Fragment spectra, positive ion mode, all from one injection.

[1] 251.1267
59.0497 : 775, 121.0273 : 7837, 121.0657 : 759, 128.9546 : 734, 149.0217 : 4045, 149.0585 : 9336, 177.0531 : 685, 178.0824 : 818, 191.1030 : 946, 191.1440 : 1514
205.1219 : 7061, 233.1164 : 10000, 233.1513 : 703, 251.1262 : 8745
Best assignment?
C14H19O4+; most likely C14H18O4 as [M+H]+. No structure assigned. Class: Organooxygen compounds. It comes off at 28 s.
Candidates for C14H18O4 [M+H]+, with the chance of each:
- 22% 5-(4-ethoxyphenyl)-3-methyl-5-oxopentanoic acid, CCOc1ccc(C(=O)CC(C)CC(=O)O)cc1
- 17% 6-(4-ethoxyphenyl)-6-oxohexanoic acid, CCOc1ccc(C(=O)CCCCC(=O)O)cc1
- 61% none of these
Assigned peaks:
- m/z 251.1262 precursor
- m/z 233.1164 C14H17O3+
- m/z 205.1219 C13H17O2+
- m/z 177.0531 C10H9O3+
- m/z 149.0585 C9H9O2+
- m/z 149.0217 C8H5O3+
- m/z 121.0273 C7H5O2+
- m/z 59.0497 C3H7O+

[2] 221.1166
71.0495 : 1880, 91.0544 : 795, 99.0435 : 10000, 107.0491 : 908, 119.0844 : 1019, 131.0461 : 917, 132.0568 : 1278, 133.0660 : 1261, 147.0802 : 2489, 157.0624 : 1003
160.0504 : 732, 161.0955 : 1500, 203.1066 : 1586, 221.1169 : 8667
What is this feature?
Composition C13H17O3+; not identified further. It comes off at 31 s.
Assigned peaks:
- m/z 221.1169 precursor
- m/z 203.1066 C13H15O2+
- m/z 161.0955 C11H13O+
- m/z 147.0802 C10H11O+
- m/z 132.0568 C9H8O+•
- m/z 119.0844 C9H11+
- m/z 107.0491 C7H7O+
- m/z 99.0435 C5H7O2+
- m/z 91.0544 C7H7+
- m/z 71.0495 C4H7O+

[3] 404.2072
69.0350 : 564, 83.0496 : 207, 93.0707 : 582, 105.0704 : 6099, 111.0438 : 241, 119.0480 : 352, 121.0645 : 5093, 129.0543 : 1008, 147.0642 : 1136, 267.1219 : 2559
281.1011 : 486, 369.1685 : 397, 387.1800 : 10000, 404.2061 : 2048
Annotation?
C22H30NO6+; most likely C22H26O6 as [M+NH4]+. No structure assigned. It comes off at 29 s.
Candidates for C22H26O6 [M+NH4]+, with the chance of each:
- 47% Cc1ccc(C2OC3COC(c4ccc(C)cc4)OC3C(C(O)CO)O2)cc1
- 6% Cc1cccc(C2OC3COC(c4cccc(C)c4)OC3C(C(O)CO)O2)c1
- 5% Cc1ccccc1C1OC2COC(c3ccccc3C)OC2C(C(O)CO)O1
- 4% Cc1ccc(C2OCC(C3OC(c4ccc(C)cc4)OC3C(O)CO)O2)cc1
- 38% none of these
Assigned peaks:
- m/z 404.2061 precursor
- m/z 387.1800 C22H27O6+
- m/z 281.1011 C14H17O6+
- m/z 267.1219 C14H19O5+
- m/z 147.0642 C6H11O4+
- m/z 129.0543 C6H9O3+
- m/z 121.0645 C8H9O+
- m/z 105.0704 C8H9+

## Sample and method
Source: Homo sapiens
Time: 24 h
Material: cells
Medium: delipidated serum DMEM
Treatment: oleic acid
Method: QTOF positive mode
Genotype: non-target control
Strain: Huh7 Lok cell line
Dose: 200 uM
Study: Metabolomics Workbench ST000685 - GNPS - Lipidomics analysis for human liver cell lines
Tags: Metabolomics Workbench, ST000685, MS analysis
